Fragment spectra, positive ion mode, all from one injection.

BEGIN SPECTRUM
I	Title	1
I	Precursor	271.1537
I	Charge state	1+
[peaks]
64.990/46
70.921/91
97.892/41
138.112/51
143.031/128
151.172/47
156.977/59
174.868/49
190.790/91
190.811/76
190.831/78
190.849/103
190.880/162
190.956/86
191.032/88
191.048/55
199.820/82
211.134/70
235.133/121 = C14H19O3+ (loss of 2 H2O)
236.760/48
253.144/999 = C14H21O4+ (loss of H2O)
253.194/147
254.137/54
262.804/127
262.861/51
271.155/108 = C14H23O5+ (precursor)
END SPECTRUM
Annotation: Ion formula C14H23O5+; adduct and structure open. This ion alone may not settle the call. Estimated probability 0.92. Retention 387 s.

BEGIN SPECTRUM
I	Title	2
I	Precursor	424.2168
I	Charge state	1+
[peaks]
149.132/39
195.138/43 = C12H19O2+
213.148/40
231.159/151 = C12H23O4+
371.170/256 = C18H27O8+ (loss of 2 H2O + NH3)
389.180/999 = C18H29O9+ (loss of H2O + NH3)
407.186/21
END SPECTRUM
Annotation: Ion C18H34NO10+, likely [M+NH4]+ of C18H30O10; structure open. Estimated probability 0.95. Retention 388 s.

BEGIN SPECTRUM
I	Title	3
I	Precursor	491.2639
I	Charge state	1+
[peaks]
197.132/21
215.143/73 = C15H19O+
269.225/42 = C20H29+
279.210/173 = C21H27+
297.221/470 = C21H29O+
315.231/999 = C21H31O2+
455.241/27
467.200/35
473.252/188 = C27H37O7+ (loss of H2O)
END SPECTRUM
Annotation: Ion formula C27H39O8+; adduct and structure open. Estimated probability 0.99. Retention 391 s.

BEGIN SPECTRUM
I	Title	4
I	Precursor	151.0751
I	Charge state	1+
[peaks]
51.919/22
67.054/32
70.921/22
93.070/23
95.049/20
95.085/304 = C7H11+ (loss of C2O2)
105.070/52 = C8H9+ (loss of CH2O2)
107.085/22
109.064/32
110.009/22
123.080/999 = C8H11O+ (loss of CO)
127.839/23
127.873/20
133.101/56
143.025/29
END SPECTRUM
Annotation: Ion formula C9H11O2+; adduct and structure open. Estimated probability 1.00. Retention 401 s.
Candidates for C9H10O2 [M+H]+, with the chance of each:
  2-Ethyl-4-(2-furanyl)-2-propenal, CCC(C=O)=Cc1ccco1, p=12%
  2-methyl-3-(3-methylfuran-2-yl)prop-2-enal, CC(C=O)=Cc1occc1C, p=6%
  something else, p=82%

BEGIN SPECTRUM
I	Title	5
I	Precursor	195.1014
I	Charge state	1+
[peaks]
70.921/43
76.919/41
81.070/38
97.004/97
107.049/56 = C7H7O+ (loss of C4H8O2)
135.081/113 = C9H11O+ (loss of C2H4O2)
135.116/271
138.065/51
139.076/77 = C8H11O2+ (loss of C3H4O)
143.030/75
149.132/78
153.054/650 = C8H9O3+ (loss of C3H6)
156.976/34
159.117/66
163.075/999 = C10H11O2+ (loss of CH4O)
167.070/97 = C9H11O3+ (loss of C2H4)
167.084/31
177.054/62
177.090/45 = C11H13O2+ (loss of H2O)
177.127/481
180.078/42
190.782/48
190.810/52
190.829/51
190.849/52
190.869/61
190.907/35
190.946/63
191.020/35
END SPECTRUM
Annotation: Ion formula C11H15O3+; adduct and structure open. Likely class: Phenols. Estimated probability 1.00. Retention 411 s.

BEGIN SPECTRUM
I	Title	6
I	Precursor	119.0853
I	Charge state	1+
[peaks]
51.910/118
52.963/52
60.981/60
70.921/134
75.914/48
91.054/999 = C7H7+ (loss of C2H4)
END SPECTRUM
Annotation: Ion formula C9H11+; adduct and structure open. Estimated probability 0.99. Retention 418 s.

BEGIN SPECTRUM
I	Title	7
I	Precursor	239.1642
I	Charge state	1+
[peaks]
70.921/86
79.054/61 = C6H7+
81.069/158 = C6H9+
85.101/323 = C6H13+
91.054/50 = C7H7+
95.085/77 = C7H11+
96.055/40
105.070/163 = C8H9+
109.064/550 = C7H9O+
113.096/388 = C7H13O+
123.080/155 = C8H11O+
127.860/51
137.060/80 = C8H9O2+
143.038/64
143.847/40
156.985/66
161.132/123 = C12H17+ (loss of C2H6O3)
174.855/39
175.148/284 = C13H19+ (loss of CH2O2 + H2O)
179.106/136 = C11H15O2+ (loss of C3H8O)
185.134/45
190.787/84
190.814/63
190.841/59
190.864/84
190.882/57
190.907/69
190.983/53
191.064/52
191.136/41
191.775/92
193.158/48 = C13H21O+ (loss of CH2O2)
199.820/43
203.142/85 = C14H19O+ (loss of 2 H2O)
221.118/85
221.153/999 = C14H21O2+ (loss of H2O)
END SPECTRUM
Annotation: Ion C14H23O3+, likely [M+H]+ of C14H22O3; structure open. Estimated probability 0.83. Retention 422 s.

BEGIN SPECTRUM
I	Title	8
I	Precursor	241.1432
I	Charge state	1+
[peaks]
69.069/54 = C5H9+
70.921/36
76.918/22
85.028/438 = C4H5O2+
89.970/22
90.122/21
111.116/196 = C8H15+
121.101/57 = C9H13+
127.853/23
139.111/999 = C9H15O+
143.029/58
157.122/139 = C9H17O2+ (loss of C4H4O2)
164.929/22
171.065/261 = C8H11O4+ (loss of C5H10)
190.771/37
190.797/22
190.820/35
190.841/44
190.856/35
190.879/43
190.924/27
190.947/31
190.967/26
190.985/27
191.001/30
191.029/20
195.117/45
199.820/39
223.136/24
237.144/20
END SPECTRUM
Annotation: Ion formula C13H21O4+; adduct and structure open. Estimated probability 0.98. Retention 423 s.

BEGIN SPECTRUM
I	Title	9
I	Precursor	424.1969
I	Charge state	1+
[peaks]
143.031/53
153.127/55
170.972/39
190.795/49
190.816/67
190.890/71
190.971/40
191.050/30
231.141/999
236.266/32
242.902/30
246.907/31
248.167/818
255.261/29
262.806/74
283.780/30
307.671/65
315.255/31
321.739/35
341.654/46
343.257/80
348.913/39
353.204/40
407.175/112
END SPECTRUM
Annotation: Not annotated. Retention 434 s.

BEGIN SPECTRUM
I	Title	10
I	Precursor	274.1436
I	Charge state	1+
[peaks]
70.921/94
83.063/37
101.026/39
143.030/127
152.107/66 = C9H14NO+
189.054/999 = C11H9O3+ (loss of C5H11N)
190.788/93
190.841/57
190.870/60
190.875/62
190.900/91
190.946/54
199.819/85
213.161/45
242.023/43
256.096/82
262.796/135
END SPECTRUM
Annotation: Ion formula C16H20NO3+; adduct and structure open. Estimated probability 0.92. Retention 435 s.

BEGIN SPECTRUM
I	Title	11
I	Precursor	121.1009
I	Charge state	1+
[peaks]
70.921/63
79.054/192 = C6H7+ (loss of C3H6)
81.082/28
91.053/35
93.069/999 = C7H9+ (loss of C2H4)
95.889/30
105.069/72 = C8H9+ (loss of CH4)
END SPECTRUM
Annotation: Ion formula C9H13+; adduct and structure open. Estimated probability 1.00. Retention 437 s.
Candidates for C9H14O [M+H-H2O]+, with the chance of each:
  5-prop-1-en-2-ylcyclohex-2-en-1-ol, C=C(C)C1CC=CC(O)C1, p=6%
  2-methylocta-3,5,7-trien-2-ol, C=CC=CC=CC(C)(C)O, p=5%
  something else, p=89%

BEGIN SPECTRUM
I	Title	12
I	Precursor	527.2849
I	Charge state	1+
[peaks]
142.829/22
143.034/55
156.980/38
168.188/25
170.976/35
190.790/41
190.805/64
190.846/74
190.879/47
190.930/46
190.956/41
191.009/25
191.083/28
191.768/81
193.796/26
199.822/44
215.273/24
219.963/27
262.792/66
307.679/53
315.169/26
315.230/76
315.327/47
333.242/999 = C21H33O3+
343.238/61
346.822/29
348.930/39
351.253/963 = C21H35O4+
383.828/25
429.243/26
440.450/27
467.183/159
467.326/31
474.931/46
491.263/78 = C27H39O8+ (loss of 2 H2O)
509.273/432 = C27H41O9+ (loss of H2O)
END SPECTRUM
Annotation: Ion formula C27H43O10+; adduct and structure open. Estimated probability 0.93. Retention 452 s.

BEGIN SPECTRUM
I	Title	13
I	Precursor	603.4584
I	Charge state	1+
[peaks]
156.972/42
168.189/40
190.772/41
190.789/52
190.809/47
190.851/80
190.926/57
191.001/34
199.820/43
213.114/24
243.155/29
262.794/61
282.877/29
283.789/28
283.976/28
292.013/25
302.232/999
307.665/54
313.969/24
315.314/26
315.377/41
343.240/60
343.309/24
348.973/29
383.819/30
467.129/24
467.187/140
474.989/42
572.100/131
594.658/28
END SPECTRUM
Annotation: No annotation. Retention 456 s.

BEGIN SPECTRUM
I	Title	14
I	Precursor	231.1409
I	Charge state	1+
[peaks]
81.069/25
95.085/25
97.064/27
107.085/30
135.116/310 = C10H15+ (loss of C2H8O2S)
143.089/68 = C8H15S+ (loss of C4H8O2)
153.127/999 = C10H17O+ (loss of C2H6OS)
171.138/245 = C10H19O2+ (loss of C2H4S)
END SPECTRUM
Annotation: Ion formula C12H23O2S+; adduct and structure open. Estimated probability 0.99. Retention 458 s.

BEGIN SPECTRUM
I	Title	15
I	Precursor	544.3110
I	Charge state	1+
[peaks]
143.024/43
156.970/26
190.786/27
190.799/23
190.826/35
190.841/32
190.884/61
190.949/26
190.961/24
190.979/22
190.997/39
191.077/24
191.105/25
199.818/39
202.122/20
258.763/20
262.793/45
297.221/88 = C21H29O+
315.184/26
315.231/229 = C21H31O2+
333.242/601 = C21H33O3+
341.670/26
341.790/26
343.241/53
348.903/36
353.181/30
461.281/21
467.186/118
474.897/52
491.265/78
509.273/999 = C27H41O9+ (loss of H2O + NH3)
END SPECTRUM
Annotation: Ion C27H46NO10+, likely [M+NH4]+ of C27H42O10; structure open. Likely class: Steroids and steroid derivatives. Estimated probability 0.94. Retention 459 s.

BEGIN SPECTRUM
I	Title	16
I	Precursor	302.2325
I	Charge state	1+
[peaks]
78.080/26
110.884/33
123.044/35
123.116/45 = C9H15+
139.883/24
141.129/30
143.053/34
152.125/28
163.113/24
179.130/44
190.769/69
190.792/53
190.829/76
190.874/42
190.904/55
190.934/39
191.029/29
191.105/24
191.770/37
199.820/41
205.222/29
215.830/23
217.086/58
243.159/999 = C13H23O4+ (loss of C3H9N)
262.799/66
262.829/29
267.836/25
295.178/26
300.084/24
END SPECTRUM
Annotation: Ion formula C16H32NO4+; adduct and structure open. Estimated probability 0.92. Retention 469 s.

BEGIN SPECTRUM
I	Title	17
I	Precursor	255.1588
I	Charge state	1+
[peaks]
68.083/57
69.069/134 = C5H9+
70.921/163
76.914/84
85.028/999 = C4H5O2+
94.956/72
98.985/59
107.085/94 = C8H11+
135.116/217 = C10H15+
143.024/150
143.117/85
145.101/369 = C11H13+
147.116/374 = C11H15+
153.127/694 = C10H17O+
159.117/399 = C12H15+ (loss of C2H8O4)
170.977/60
171.138/184 = C10H19O2+ (loss of C4H4O2)
173.058/79
173.132/306 = C13H17+ (loss of CH6O4)
175.148/75 = C13H19+ (loss of CH4O4)
185.133/107
190.780/85
190.830/135
190.856/74
190.907/127
199.148/203
199.821/119
213.163/105
227.179/74
237.149/524 = C14H21O3+ (loss of H2O)
END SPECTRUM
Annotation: Ion C14H23O4+, likely [M+H]+ of C14H22O4; structure open. Estimated probability 0.73. Retention 476 s.

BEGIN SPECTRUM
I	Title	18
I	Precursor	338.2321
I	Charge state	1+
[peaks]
149.132/251 = C11H17+
159.117/46 = C12H15+
173.059/26
177.127/111 = C12H17O+
190.883/21
190.945/22
190.993/82
195.137/54 = C12H19O2+
262.802/21
279.159/999 = C16H23O4+ (loss of C3H9N)
END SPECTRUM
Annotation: Ion formula C19H32NO4+; adduct and structure open. Likely class: Fatty Acyls. Estimated probability 1.00. Retention 476 s.

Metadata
Organism or sample type: Homo sapiens
Instrument: LTQ Orbitrap
Time: 48 h
Material: urine
Treatment: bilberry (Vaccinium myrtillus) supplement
Method: positive ionization, DDA, LTQ Orbitrap
Project: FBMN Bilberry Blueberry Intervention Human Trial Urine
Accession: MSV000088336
